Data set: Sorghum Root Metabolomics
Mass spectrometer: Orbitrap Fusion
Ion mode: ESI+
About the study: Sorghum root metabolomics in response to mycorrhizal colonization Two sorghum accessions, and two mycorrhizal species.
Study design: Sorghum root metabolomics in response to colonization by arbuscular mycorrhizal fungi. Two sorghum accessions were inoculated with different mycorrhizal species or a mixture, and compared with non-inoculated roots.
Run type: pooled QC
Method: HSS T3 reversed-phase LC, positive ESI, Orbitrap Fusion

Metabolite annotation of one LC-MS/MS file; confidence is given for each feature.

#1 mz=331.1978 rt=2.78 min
dominant at m/z 86.0959 [C5H12N+] / 130.0492 [C5H8NO3+] / 147.0759 [C5H11N2O3+] / 157.1330 [C8H17N2O+].
intermediate at m/z 84.0439 [C4H6NO+] / 101.0703 [C4H9N2O+].
minor at m/z 224.0444.
Call: Likely formula C14H26N4O5 ([M+H]+, ion C14H27N4O5+). Class: Polypeptides. Confidence 0.97.
Possible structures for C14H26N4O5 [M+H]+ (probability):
25% Ala-Leu-Gln, CC(C)CC(NC(=O)C(C)N)C(=O)NC(CCC(N)=O)C(=O)O
11% Ala-Ile-Gln, CCC(C)C(NC(=O)C(C)N)C(=O)NC(CCC(N)=O)C(=O)O
64% other

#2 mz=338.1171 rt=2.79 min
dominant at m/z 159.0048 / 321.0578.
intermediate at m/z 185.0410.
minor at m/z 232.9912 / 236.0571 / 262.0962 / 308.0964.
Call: No annotation.

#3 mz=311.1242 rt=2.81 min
dominant at m/z 84.0440 [C4H6NO+] / 123.0437 [C7H7O2+] / 130.0496 [C5H8NO3+] / 165.0544 [C9H9O3+].
intermediate at m/z 147.0762 [C5H11N2O3+].
minor at m/z 101.0704.
Call: Likely formula C14H18N2O6 ([M+H]+, ion C14H19N2O6+). Class: Phenylpropanoic acids. Confidence 0.99.
Possible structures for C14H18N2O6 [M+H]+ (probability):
14% NC(CCC(=O)NC(CC(=O)O)c1ccc(O)cc1)C(=O)O (in silico)
86% other

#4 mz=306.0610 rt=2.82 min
dominant at m/z 174.0909 [C11H12NO+] / 190.0858 [C11H12NO2+] / 216.0651 [C12H10NO3+ loss of C2H2O4] / 218.0807 [C12H12NO3+ loss of C2O4] / 262.0707 [C13H12NO5+ loss of CO2].
intermediate at m/z 144.0803 [C10H10N+] / 150.0544 [C8H8NO2+] / 160.0753 [C10H10NO+] / 162.0910 / 172.0751 [C11H10NO+] / 188.0702 [C11H10NO2+] / 200.0701 [C12H10NO2+] / 234.0758 [C12H12NO4+ loss of C2O3] / 306.0605 [precursor].
minor at m/z 173.0828 / 175.0624 / 176.0703 / 204.0649.
Call: The ion is best explained as C14H12NO7+.

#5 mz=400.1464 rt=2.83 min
dominant at m/z 136.0612 [C5H6N5+] / 268.1038 [C10H14N5O4+].
intermediate at m/z 178.0718 [C7H8N5O+] / 208.0823 [C8H10N5O2+] / 232.0825 [C10H10N5O2+] / 250.0933 [C10H12N5O3+].
Call: Likely formula C15H21N5O8 ([M+H]+, ion C15H22N5O8+). Confidence 0.99.
Possible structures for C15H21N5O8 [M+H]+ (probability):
15% OCC1OC(Nc2ncnc3c2ncn3C2OC(CO)C(O)C2O)C(O)C1O
4% Nc1ncnc2c1ncn2C1OC(COC2OC(CO)C(O)C2O)C(O)C1O
81% other

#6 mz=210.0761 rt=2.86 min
dominant at m/z 94.0646 [C6H8N+] / 106.0647 [C7H8N+] / 122.0594 [C7H8NO+ loss of C3H4O3] / 140.0702 [C7H10NO2+ loss of C3H2O2] / 150.0544 [C8H8NO2+ loss of C2H4O2].
intermediate at m/z 107.0725 / 118.0646 [C8H8N+ loss of C2H4O4] / 136.0754 [C8H10NO+ loss of C2H2O3] / 148.0750 [C9H10NO+ loss of CH2O3] / 164.0697 [C9H10NO2+ loss of CH2O2] / 164.0822 / 182.0807 [C9H12NO3+ loss of CO].
minor at m/z 108.0807 / 110.0592 / 120.0809 [C8H10N+ loss of C2H2O4] / 134.0603 / 146.0599 / 166.0856 [C9H12NO2+ loss of CO2] / 192.1137.
Call: Likely formula C10H11NO4 ([M+H]+, ion C10H12NO4+). Confidence 0.96.

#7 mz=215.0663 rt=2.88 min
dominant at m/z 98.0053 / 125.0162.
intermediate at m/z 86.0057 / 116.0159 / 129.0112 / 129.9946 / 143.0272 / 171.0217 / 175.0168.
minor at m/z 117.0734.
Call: Unassigned.

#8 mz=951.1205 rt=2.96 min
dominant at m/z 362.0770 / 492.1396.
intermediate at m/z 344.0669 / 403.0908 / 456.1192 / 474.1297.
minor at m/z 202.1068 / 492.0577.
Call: Unassigned.
